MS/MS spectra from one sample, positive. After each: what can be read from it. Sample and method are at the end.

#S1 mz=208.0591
strong: 144.0439 [C9H6NO+ loss of CH2O2 + H2O], 162.0548 [C9H8NO2+ loss of CH2O2]
medium: 116.0493 [C8H6N+ loss of C2H4O4], 134.0613 [C8H8NO+ loss of C2H2O3], 148.0390 [C8H6NO2+ loss of C2H4O2], 163.0571
weak: 106.0661 [C7H8N+], 107.0485 [C7H7O+], 110.0711, 121.0711, 145.0473, 146.0611 [C9H8NO+ loss of CH2O3], 150.0507, 164.0707 [C9H10NO2+ loss of CO2]
ID: Likely formula C10H9NO4 ([M+H]+, ion C10H10NO4+). Estimated probability 0.95. Retention 50 s.
Chance of each structure for C10H9NO4 [M+H]+: 2-(7-hydroxy-2-oxo-1,3-dihydroindol-3-yl)acetic acid, O=C(O)CC1C(=O)Nc2c(O)cccc21: 0.14; 2-(6-hydroxy-2-oxo-1,3-dihydroindol-3-yl)acetic acid, O=C(O)CC1C(=O)Nc2cc(O)ccc21: 0.05; 2-(5-hydroxy-2-oxo-1,3-dihydroindol-3-yl)acetic acid, O=C(O)CC1C(=O)Nc2ccc(O)cc21 (in silico): 0.03; something else: 0.78

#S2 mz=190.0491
strong: 116.0512, 144.0440 [C9H6NO+ loss of CH2O2], 162.0541 [C9H8NO2+ loss of CO]
medium: 101.0387 [C8H5+ loss of C2H3NO3], 114.0387, 128.0475 [C9H6N+ loss of CH2O3], 129.0660, 130.0461, 130.0631, 139.9781, 143.0721, 153.0713, 163.0567, 190.0478 [C10H8NO3+ (precursor)]
ID: Likely formula C10H7NO3 ([M+H]+, ion C10H8NO3+). Estimated probability 0.90. Retention 82 s.
Chance of each structure for C10H7NO3 [M+H]+: Kynurenic acid, O=C(O)c1cc(=O)c2ccccc2[nH]1: 0.38; 8-hydroxy-2-quinolinecarboxylic acid, O=C(O)c1ccc2cccc(O)c2n1: 0.04; something else: 0.58

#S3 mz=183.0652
strong: 123.0442 [C7H7O2+ loss of C2H4O2], 137.0594 [C8H9O2+ loss of CH2O2]
medium: 97.9698, 100.9328, 110.0713, 113.9616, 118.9433, 119.0495 [C8H7O+ loss of CH2O2 + H2O], 124.0269, 124.0491, 138.0620, 139.0643, 157.0368, 165.0555 [C9H9O3+ loss of H2O]
ID: Ion formula C9H11O4+; adduct and structure open. Estimated probability 1.00. Retention 100 s.

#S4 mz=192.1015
strong: 134.0591 [C8H8NO+ loss of C3H6O], 149.0825, 150.0896 [C9H12NO+ loss of C2H2O], 192.1014 [C11H14NO2+ (precursor)]
medium: 106.0650 [C7H8N+ loss of C4H6O2], 107.0518, 107.0737, 108.0835, 132.0805 [C9H10N+ loss of C2H4O2], 138.0669, 162.0571
weak: 109.0827, 118.0631 [C8H8N+ loss of C3H6O2], 141.0721
ID: Ion formula C11H14NO2+; adduct and structure open. Estimated probability 0.92. Retention 156 s.

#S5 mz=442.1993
strong: 119.0725, 254.1178 [C16H16NO2+], 269.1298, 298.1089 [C17H16NO4+], 315.1350, 316.1371
medium: 120.0788 [C8H10N+], 217.1184 [C9H17N2O4+], 252.1004 [C16H14NO2+], 255.1192, 270.1294 [C20H16N+], 368.1995 [C21H26N3O3+ loss of C2H2O3], 369.1848, 414.2086
ID: Likely formula C23H27N3O6 ([M+H]+, ion C23H28N3O6+). Likely class: Carboxylic acids and derivatives. Estimated probability 0.91. Retention 176 s.
Chance of each structure for C23H27N3O6 [M+H]+: CC(C)C1NC(=O)C(N)Cc2ccc(O)c(c2)Oc2ccc(cc2)CC(C(=O)O)NC1=O (in silico): 0.17; something else: 0.83

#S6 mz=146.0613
strong: 128.0501 [C9H6N+ loss of H2O]
medium: 91.0560, 100.0300, 101.0393 [C8H5+ loss of CH3NO], 102.0324 [C7H4N+ loss of C2H4O], 103.0543 [C8H7+ loss of HNCO], 117.0590, 129.0515, 130.0517, 146.0615 [C9H8NO+ (precursor)]
weak: 113.0098, 118.0668, 133.0545, 135.0545
ID: Ion formula C9H8NO+; adduct and structure open. Likely class: Isoquinolines and derivatives. Estimated probability 1.00. Retention 178 s.

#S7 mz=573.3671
strong: 269.1767 [C15H25O4+]
medium: 193.1231 [C12H17O2+], 233.1548 [C15H21O2+], 251.1656 [C15H23O3+], 252.1670, 270.1811
weak: 135.0792 [C9H11O+], 151.1132 [C10H15O+], 175.1135, 179.1073 [C11H15O2+], 191.1437 [C13H19O+], 205.1595 [C14H21O+], 223.1709 [C14H23O2+], 234.1590
ID: Ion formula C30H53O10+; adduct and structure open. Estimated probability 0.95. Retention 179 s.

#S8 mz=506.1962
strong: 136.0757 [C8H10NO+], 269.1305, 315.1363
medium: 119.0751, 120.0802 [C8H10N+], 146.0589 [C9H8NO+], 160.0776, 201.1221 [C9H17N2O3+], 252.1033 [C16H14NO2+], 254.1185 [C16H16NO2+], 298.1086 [C17H16NO4+], 316.1377, 478.2022, 479.2063
ID: Likely formula C27H27N3O7 ([M+H]+, ion C27H28N3O7+). Likely class: Carboxylic acids and derivatives. Estimated probability 0.96. Retention 183 s.
Chance of each structure for C27H27N3O7 [M+H]+: NC1Cc2ccc(O)c(c2)Oc2ccc(cc2)CC(C(=O)O)NC(=O)C(Cc2ccc(O)cc2)NC1=O (in silico): 0.14; NC1Cc2ccc(cc2)Oc2cc(ccc2O)CC(C(=O)O)N=C(O)C(Cc2ccc(O)cc2)N=C1O (in silico): 0.03; something else: 0.83

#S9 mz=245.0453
strong: 155.0501 [C11H7O+ loss of C2H2O4], 183.0442 [C12H7O2+ loss of CH2O3], 245.0470
medium: 115.0588, 144.0558, 156.0579, 157.0973, 171.0442 [C11H7O2+ loss of C2H2O3], 173.0576 [C11H9O2+ loss of C2O3], 194.1167, 199.0401 [C12H7O3+ loss of CH2O2], 227.0338 [C13H7O4+ loss of H2O], 228.0341, 228.0599
ID: Ion formula C13H9O5+; adduct and structure open. Estimated probability 0.92. Retention 263 s.

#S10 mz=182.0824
strong: 136.0768 [C8H10NO+ loss of CH2O2]
medium: 93.0565, 97.9697, 108.0798 [C7H10N+ loss of C2H2O3], 110.0603 [C6H8NO+ loss of C3H4O2], 120.0798 [C8H10N+ loss of CH2O3], 121.0726, 121.0872, 122.0611 [C7H8NO+ loss of C2H4O2], 131.0694, 137.0767, 154.1469, 164.0711 [C9H10NO2+ loss of H2O], 165.0641
ID: Ion formula C9H12NO3+; adduct and structure open. Estimated probability 0.92. Retention 272 s.

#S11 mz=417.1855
strong: 107.0503 [C7H7O+], 130.0663 [C9H8N+], 188.0719 [C11H10NO2+], 294.1151
medium: 146.0596 [C9H8NO+], 180.1045, 189.0751, 234.0931 [C16H12NO+], 234.1509
weak: 144.0815 [C10H10N+], 184.0435, 205.0979 [C11H13N2O2+], 236.1075 [C16H14NO+], 295.1173
ID: Likely formula C25H24N2O4 ([M+H]+, ion C25H25N2O4+). Estimated probability 0.96. Retention 299 s.

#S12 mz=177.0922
strong: 105.0709 [C8H9+ loss of C3H4O2], 107.0503 [C7H7O+ loss of C4H6O], 133.0658 [C9H9O+ loss of C2H4O]
medium: 91.0543 [C7H7+ loss of C4H6O2], 103.0552 [C8H7+ loss of C3H6O2], 108.0546, 115.0563, 127.0254, 131.0884, 132.9934, 141.0711 [C11H9+ loss of 2 H2O], 144.0573, 160.0816, 175.0318
ID: Ion formula C11H13O2+; adduct and structure open. Estimated probability 0.99. Retention 301 s.
Chance of each structure: 5-(4-hydroxyphenyl) valeric acid, O=C(O)CCCCc1ccc(O)cc1 as [M+H-H2O]+: 0.04; 5-(3-hydroxyphenyl)pentanoic Acid, O=C(O)CCCCc1cccc(O)c1 as [M+H-H2O]+: 0.04; 2-hydroxy-6,7,8,9-tetrahydrobenzo[7]annulen-5-one, O=C1CCCCc2cc(O)ccc21 as [M+H]+: 0.03; something else: 0.89

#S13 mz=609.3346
strong: 359.1628, 466.2359, 467.2412 [C28H35O6+], 468.2523
medium: 180.1025 [C10H14NO2+], 331.1657, 343.1665, 344.1717, 345.1807, 360.1668, 470.2681, 485.2542 [C28H37O7+], 486.2597, 591.3214 [C33H43N4O6+ loss of H2O]
ID: Likely formula C33H44N4O7 ([M+H]+, ion C33H45N4O7+). Estimated probability 0.96. Retention 302 s.

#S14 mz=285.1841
strong: 131.0863 [C10H11+], 133.0992 [C10H13+], 141.0721, 143.0847 [C11H11+], 145.0999 [C11H13+], 155.0839 [C12H11+], 157.1007 [C12H13+], 159.1162 [C12H15+], 165.0559, 183.1158 [C14H15+], 239.1778 [C18H23+ loss of CH2O2], 240.1837, 285.1842 [C19H25O2+ (precursor)]
medium: 105.0730
ID: Ion formula C19H25O2+; adduct and structure open. Estimated probability 0.97. Retention 310 s.

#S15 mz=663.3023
strong: 166.0859 [C9H12NO2+], 204.0657 [C11H10NO3+], 325.1193, 337.1186, 450.1997 [C25H28N3O5+], 490.1992, 491.2022, 522.2219, 631.2771 [C34H39N4O8+ loss of CH4O], 632.2842
medium: 180.1006 [C10H14NO2+], 326.1192, 327.1323, 466.1952
ID: Likely formula C35H42N4O9 ([M+H]+, ion C35H43N4O9+). Estimated probability 0.94. Retention 313 s.
Chance of each structure for C35H42N4O9 [M+H]+: COC(=O)C1C(=O)c2c([nH]c(Cc3[nH]c(C=O)c(C)c3CCO)c2C)C1c1[nH]c(CC2NC(=O)C(CCO)=C2C)c(C)c1CCC(=O)O (in silico): 0.22; something else: 0.78

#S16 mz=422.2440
strong: 130.0652 [C9H8N+], 168.1013 [C9H14NO2+]
medium: 131.0675, 180.1012 [C10H14NO2+], 293.1855 [C16H25N2O3+], 295.1433 [C18H19N2O2+]
weak: 108.0805 [C7H10N+], 126.0910, 150.0914 [C9H12NO+], 166.0864, 169.1047, 181.1036, 275.1737, 296.1467
ID: Likely formula C25H31N3O3 ([M+H]+, ion C25H32N3O3+). Estimated probability 0.90. Retention 423 s.

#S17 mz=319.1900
strong: 165.0913 [C10H13O2+], 203.1053 [C13H15O2+]
medium: 135.0804 [C9H11O+], 137.0946 [C9H13O+], 145.1003 [C11H13+], 149.0966 [C10H13O+], 161.0955 [C11H13O+], 166.0929, 175.0719, 177.0898 [C11H13O2+], 189.0918 [C12H13O2+], 283.1700 [C19H23O2+ loss of 2 H2O]
weak: 217.1247, 256.2610
ID: Likely formula C19H26O4 ([M+H]+, ion C19H27O4+). Estimated probability 0.91. Retention 424 s.

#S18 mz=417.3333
strong: 119.0844 [C9H11+], 121.0994 [C9H13+], 133.1005 [C10H13+], 147.1149 [C11H15+], 149.0889, 149.1310 [C11H17+], 255.2074 [C19H27+], 257.2161, 273.2202 [C19H29O+], 353.3170 [C26H41+ loss of CH2O2 + H2O], 399.3172, 415.2787
medium: 105.0688 [C8H9+], 256.2168
ID: Ion formula C27H45O3+; adduct and structure open. Estimated probability 0.92. Retention 522 s.
Chance of each structure for C27H44O3 [M+H]+: Calcitriol, C=C1C(=CC=C2CCCC3(C)C2CCC3C(C)CCCC(C)(C)O)CC(O)CC1O: 0.22; something else: 0.78

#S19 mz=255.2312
strong: 93.0699 [C7H9+], 95.0848 [C7H11+], 97.0662 [C6H9O+], 107.0856 [C8H11+], 111.0793 [C7H11O+], 121.1013 [C9H13+], 125.0943 [C8H13O+], 135.1147 [C10H15+], 139.1107 [C9H15O+], 149.1324, 163.1473, 219.2092 [C16H27+ loss of 2 H2O]
medium: 153.1266 [C10H17O+], 181.1575 [C12H21O+ loss of C4H10O]
ID: Ion formula C16H31O2+; adduct and structure open. Likely class: Fatty Acyls. Estimated probability 1.00. Retention 549 s.

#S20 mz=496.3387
strong: 184.0725 [C5H15NO4P+]
medium: 104.1066 [C5H14NO+], 124.9996 [C2H6O4P+], 165.0899 [C10H13O2+], 313.2717 [C19H37O3+], 333.2336, 478.3243 [C24H49NO6P+ loss of H2O], 496.3376 [C24H51NO7P+ (precursor)]
weak: 155.0081 [C3H8O5P+], 166.0926, 172.1184, 180.1046, 215.0639, 263.2036
ID: Ion formula C24H51NO7P+; adduct and structure open. Estimated probability 1.00. Retention 551 s.

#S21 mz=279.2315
strong: 95.0854 [C7H11+], 109.1014 [C8H13+], 119.0851 [C9H11+], 145.0994 [C11H13+]
medium: 93.0701 [C7H9+], 105.0703 [C8H9+], 107.0855 [C8H11+], 117.0725, 131.0860 [C10H11+], 135.1151 [C10H15+], 147.1157 [C11H15+], 149.0236, 159.1156, 173.1325
ID: Ion formula C18H31O2+; adduct and structure open. Estimated probability 0.99. Retention 560 s.

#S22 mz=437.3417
strong: 145.1012 [C11H13+], 147.1157 [C11H15+], 159.1168 [C12H15+], 163.1490 [C12H19+], 175.1463 [C13H19+], 189.1621 [C14H21+], 201.1627 [C15H21+], 215.1768 [C16H23+], 229.1954 [C17H25+], 231.1753 [C16H23O+], 391.3352 [C29H43+ loss of CH2O2], 437.3419 [C30H45O2+ (precursor)]
medium: 161.1344, 165.0916 [C10H13O2+]
ID: Ion formula C30H45O2+; adduct and structure open. Estimated probability 1.00. Retention 562 s.

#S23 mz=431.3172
strong: 253.1944 [C19H25+], 254.2001, 271.2057 [C19H27O+]
medium: 109.1026 [C8H13+], 121.1014 [C9H13+], 133.1005 [C10H13+], 145.0981, 147.1169 [C11H15+], 157.0999 [C12H13+], 159.1171 [C12H15+], 171.1191, 272.2086, 273.2212 [C19H29O+], 413.3021 [C27H41O3+ loss of H2O]
ID: Likely formula C27H42O4 ([M+H]+, ion C27H43O4+). Likely class: Steroids and steroid derivatives. Estimated probability 0.94. Retention 566 s.

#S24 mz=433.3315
strong: 255.2108 [C19H27+], 273.2224 [C19H29O+]
medium: 107.0898, 137.0589 [C8H9O2+], 145.0995 [C11H13+], 147.1175 [C11H15+], 159.1132, 161.1334 [C12H17+], 256.2148, 274.2266, 415.3232 [C27H43O3+ loss of H2O]
weak: 121.1012 [C9H13+], 271.2047 [C19H27O+], 433.3349 [C27H45O4+ (precursor)]
ID: Likely formula C27H44O4 ([M+H]+, ion C27H45O4+). Estimated probability 0.94. Retention 591 s.

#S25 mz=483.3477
strong: 121.1013 [C9H13+], 173.1349, 187.1474 [C14H19+], 191.1790 [C14H23+], 215.1811 [C16H23+], 233.1528 [C15H21O2+], 247.1698 [C16H23O2+]
medium: 135.1147 [C10H15+], 149.1325 [C11H17+], 161.1310 [C12H17+], 163.1481 [C12H19+], 174.1371, 192.1843, 483.3501 [C31H47O4+ (precursor)]
ID: Ion formula C31H47O4+; adduct and structure open. Estimated probability 1.00. Retention 610 s.

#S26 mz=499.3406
strong: 335.2564, 481.3298 [C29H46NaO4+ loss of H2O], 499.3413 [C29H48NaO5+ (precursor)]
medium: 336.2616, 482.3327
weak: 135.0800 [C9H11O+], 187.0763 [C12H11O2+], 195.0988, 205.0802, 317.2460, 334.2406, 479.3103, 480.3212, 497.3654
ID: Likely formula C29H48O5 ([M+Na]+, ion C29H48NaO5+). Estimated probability 0.97. Retention 619 s.
Chance of each structure for C29H48O5 [M+Na]+: CC1=C(C)C(=O)C(CCC(C)(O)CCCC(C)CCCC(C)CCCC(C)C(=O)O)=C(C)C1=O: 0.20; Cc1c(C)c2c(c(C)c1O)CCC(C)(CCCC(C)CCCC(C)(O)CCCC(C)C(=O)O)O2 (in silico): 0.14; something else: 0.66

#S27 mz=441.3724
strong: 107.0852 [C8H11+], 121.1012 [C9H13+], 133.1008 [C10H13+], 135.1169 [C10H15+], 147.1174 [C11H15+], 149.1323 [C11H17+], 161.1324 [C12H17+], 163.1480 [C12H19+], 165.0892 [C10H13O2+], 175.1479 [C13H19+], 201.1619 [C15H21+], 203.1797 [C15H23+], 215.1770 [C16H23+], 229.1944 [C17H25+]
ID: Ion formula C30H49O2+; adduct and structure open. Likely class: Prenol lipids. Estimated probability 1.00. Retention 631 s.

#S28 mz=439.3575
strong: 95.0865 [C7H11+], 107.0853 [C8H11+], 109.1007 [C8H13+], 133.1029, 139.1121 [C9H15O+], 140.0686, 147.1176 [C11H15+], 161.1312 [C12H17+], 171.1136, 173.1333 [C13H17+], 201.1649 [C15H21+], 227.1815 [C17H23+], 245.1898 [C17H25O+], 355.2143
ID: Ion formula C30H47O2+; adduct and structure open. Estimated probability 0.98. Retention 649 s.

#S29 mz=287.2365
strong: 287.2344 [C20H31O+ (precursor)]
medium: 105.0702 [C8H9+], 121.0990, 123.1188, 143.0865 [C11H11+], 147.1168 [C11H15+], 149.1293, 156.0903, 157.1006 [C12H13+], 185.1272, 199.1469 [C15H19+ loss of C5H12O], 213.1576, 269.2274 [C20H29+ loss of H2O], 285.2222
ID: Ion formula C20H31O+; adduct and structure open. Estimated probability 0.99. Retention 689 s.

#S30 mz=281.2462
strong: 91.0544 [C7H7+], 95.0853 [C7H11+], 105.0699 [C8H9+], 107.0832, 109.1011 [C8H13+], 119.0844 [C9H11+], 121.1012 [C9H13+], 133.1011 [C10H13+], 135.1147 [C10H15+], 149.0223, 149.1308 [C11H17+], 161.1318, 163.1464 [C12H19+], 245.2279 [C18H29+ loss of 2 H2O]
ID: Ion formula C18H33O2+; adduct and structure open. Estimated probability 1.00. Retention 714 s.

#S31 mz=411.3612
strong: 107.0851 [C8H11+], 109.1010 [C8H13+], 119.0847 [C9H11+], 121.1006 [C9H13+], 133.1015 [C10H13+], 135.1160 [C10H15+], 147.1151 [C11H15+], 149.1323 [C11H17+], 161.1332 [C12H17+], 175.1475 [C13H19+], 177.1625 [C13H21+], 189.1641 [C14H21+], 191.1791 [C14H23+], 203.1789 [C15H23+]
ID: Ion formula C29H47O+; adduct and structure open. Estimated probability 0.98. Retention 717 s.
Chance of each structure: CC(C)=CCCC(C)(O)C1CCC2C1C(O)CC1C2(C)CCC2C(C)(C)C(O)CCC21C as [M+H-2H2O]+: 0.10; CC(C)=CCCC(O)C1CCC2(C)C1C(O)CC1C3(C)CCC(O)C(C)(C)C3CCC12C as [M+H-2H2O]+: 0.04; CC1(C)CCC2CCC3(C)C(=CCC4C5(C)CCC(=O)C(C)(C)C5CCC43C)C2C1 as [M+H]+: 0.04; something else: 0.82

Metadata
Sample origin: Homo sapiens
MS platform: maXis
Study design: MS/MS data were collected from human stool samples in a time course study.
Method: maXis instrument, MS/MS
Material: stool
Dataset: Human Stool Study from Human Stool
